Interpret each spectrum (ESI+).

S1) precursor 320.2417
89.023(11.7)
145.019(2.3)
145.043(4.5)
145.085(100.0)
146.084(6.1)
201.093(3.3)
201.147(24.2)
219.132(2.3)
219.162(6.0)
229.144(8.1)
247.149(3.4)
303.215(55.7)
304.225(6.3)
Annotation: C16H34NO5+; most likely C16H30O5 as [M+NH4]+. No structure assigned. Confidence 0.96. Observed at 6.7 min.
Fragment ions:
- 89.023 C3H5O3+
- 145.085 C7H13O3+
- 201.147 C11H21O3+
- 303.215 C16H31O5+ (NH3 lost)

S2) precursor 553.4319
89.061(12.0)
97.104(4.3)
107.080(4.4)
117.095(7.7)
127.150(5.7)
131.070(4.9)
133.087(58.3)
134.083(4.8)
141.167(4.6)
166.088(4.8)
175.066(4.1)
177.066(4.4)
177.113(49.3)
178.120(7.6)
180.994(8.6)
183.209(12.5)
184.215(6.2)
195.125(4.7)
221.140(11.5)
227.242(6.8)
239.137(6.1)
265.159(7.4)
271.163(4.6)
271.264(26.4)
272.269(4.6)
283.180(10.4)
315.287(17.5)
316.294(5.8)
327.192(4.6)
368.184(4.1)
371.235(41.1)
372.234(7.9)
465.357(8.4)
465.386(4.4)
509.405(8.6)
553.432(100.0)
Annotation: C29H61O9+; most likely C29H60O9 as [M+H]+. No structure assigned. Likely class: Organooxygen compounds. Confidence 0.92. Observed at 6.7 min.
Ranked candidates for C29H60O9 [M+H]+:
- 0.36 CCCCCCCCCCCCCOCCOCCOCCOCCOCCOCCOCCOCCO
- 0.05 CC(C)CCCCCCCCCCOCCOCCOCCOCCOCCOCCOCCOCCO
- 0.59 something else
Fragment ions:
- 89.061 C4H9O2+
- 127.150 C9H19+
- 131.070 C6H11O3+
- 133.087 C6H13O3+
- 177.113 C8H17O4+
- 183.209 C13H27+
- 221.140 C10H21O5+
- 271.264 C17H35O2+
- 315.287 C19H39O3+
- 465.357 C28H49O5+ (CH12O4 lost)
- 509.405 C27H57O8+ (C2H4O lost)
- 553.432 C29H61O9+ precursor

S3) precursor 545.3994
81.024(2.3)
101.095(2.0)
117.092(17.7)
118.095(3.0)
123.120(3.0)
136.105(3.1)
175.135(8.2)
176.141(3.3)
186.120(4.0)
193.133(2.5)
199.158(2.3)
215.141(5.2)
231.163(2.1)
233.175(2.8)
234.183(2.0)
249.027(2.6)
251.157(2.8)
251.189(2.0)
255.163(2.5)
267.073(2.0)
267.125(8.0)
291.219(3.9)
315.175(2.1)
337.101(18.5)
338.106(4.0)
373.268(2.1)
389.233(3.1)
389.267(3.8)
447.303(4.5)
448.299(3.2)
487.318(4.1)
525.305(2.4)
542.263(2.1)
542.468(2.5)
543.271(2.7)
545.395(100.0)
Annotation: Unassigned. Observed at 7.1 min.

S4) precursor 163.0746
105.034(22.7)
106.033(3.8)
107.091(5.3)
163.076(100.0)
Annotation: Ion formula C10H11O2+; adduct and structure open. Confidence 0.99. Observed at 7.2 min.
Ranked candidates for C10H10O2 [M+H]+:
- 0.07 Allyl benzoate, C=CCOC(=O)c1ccccc1
- 0.07 Benzoylacetone, CC(=O)CC(=O)c1ccccc1
- 0.07 5-methylidene-4-oxatricyclo[5.2.1.02,6]dec-8-en-3-one, C=C1OC(=O)C2C3C=CC(C3)C12
- 0.04 1-(7-methoxycyclohepta-1,3,4,6-tetraen-1-yl)ethanone, COC1=CC=C=CC=C1C(C)=O
- 0.04 [6-(2-methoxyethenyl)cyclohexa-2,4-dien-1-ylidene]methanone, COC=CC1C=CC=CC1=C=O
- 0.71 something else
Fragment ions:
- 105.034 C7H5O+ (C3H6O lost)
- 163.076 C10H11O2+ precursor

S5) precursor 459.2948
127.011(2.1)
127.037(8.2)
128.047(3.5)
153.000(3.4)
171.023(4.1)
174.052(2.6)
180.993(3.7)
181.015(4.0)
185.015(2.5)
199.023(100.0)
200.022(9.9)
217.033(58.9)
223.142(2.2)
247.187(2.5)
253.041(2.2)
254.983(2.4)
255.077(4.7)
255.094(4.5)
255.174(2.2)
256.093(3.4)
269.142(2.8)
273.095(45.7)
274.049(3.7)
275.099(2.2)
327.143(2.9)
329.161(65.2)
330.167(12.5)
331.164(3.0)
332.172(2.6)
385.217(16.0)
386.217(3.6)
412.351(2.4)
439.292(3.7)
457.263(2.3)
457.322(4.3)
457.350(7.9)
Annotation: C24H43O8+; most likely C24H42O8 as [M+H]+. No structure assigned. Likely class: Carboxylic acids and derivatives. Confidence 0.94. Observed at 7.4 min.
Ranked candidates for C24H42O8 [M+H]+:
- 0.40 tetrabutyl butane-1,2,3,4-tetracarboxylate, CCCCOC(=O)CC(C(=O)OCCCC)C(CC(=O)OCCCC)C(=O)OCCCC
- 0.10 tetrakis(2-methylpropyl) butane-1,2,3,4-tetracarboxylate, CC(C)COC(=O)CC(C(=O)OCC(C)C)C(CC(=O)OCC(C)C)C(=O)OCC(C)C
- 0.04 tetrabutan-2-yl butane-1,2,3,4-tetracarboxylate, CCC(C)OC(=O)CC(C(=O)OC(C)CC)C(CC(=O)OC(C)CC)C(=O)OC(C)CC
- 0.04 tetrabutyl butane-1,2,2,4-tetracarboxylate, CCCCOC(=O)CCC(CC(=O)OCCCC)(C(=O)OCCCC)C(=O)OCCCC
- 0.42 something else
Fragment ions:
- 181.015 C8H5O5+
- 199.023 C8H7O6+
- 217.033 C8H9O7+
- 273.095 C12H17O7+
- 329.161 C16H25O7+

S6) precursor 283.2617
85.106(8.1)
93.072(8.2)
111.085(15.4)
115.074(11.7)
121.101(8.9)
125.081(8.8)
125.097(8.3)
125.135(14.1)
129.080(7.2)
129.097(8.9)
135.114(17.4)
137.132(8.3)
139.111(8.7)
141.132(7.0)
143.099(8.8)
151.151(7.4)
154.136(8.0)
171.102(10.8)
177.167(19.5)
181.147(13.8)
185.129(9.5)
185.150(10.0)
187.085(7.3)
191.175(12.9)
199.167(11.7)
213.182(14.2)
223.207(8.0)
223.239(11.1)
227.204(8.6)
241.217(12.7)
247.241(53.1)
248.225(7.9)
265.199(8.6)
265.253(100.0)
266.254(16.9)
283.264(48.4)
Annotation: Ion formula C18H35O2+; adduct and structure open. Confidence 0.99. Observed at 7.7 min.
Fragment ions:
- 115.074 C6H11O2+
- 121.101 C9H13+
- 125.097 C8H13O+
- 137.132 C10H17+
- 139.111 C9H15O+
- 223.207 C15H27O+ (C3H8O lost)
- 241.217 C15H29O2+ (C3H6 lost)
- 247.241 C18H31+ (2 H2O lost)
- 265.253 C18H33O+ (H2O lost)
- 283.264 C18H35O2+ precursor

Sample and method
Sample origin: Homo sapiens
MS platform: maXis
Extract: 80% methanol
Material: skin swab
Method: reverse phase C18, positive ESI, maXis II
Clinical group: deceased
Treatment: decomposition of donor body outdoors
Data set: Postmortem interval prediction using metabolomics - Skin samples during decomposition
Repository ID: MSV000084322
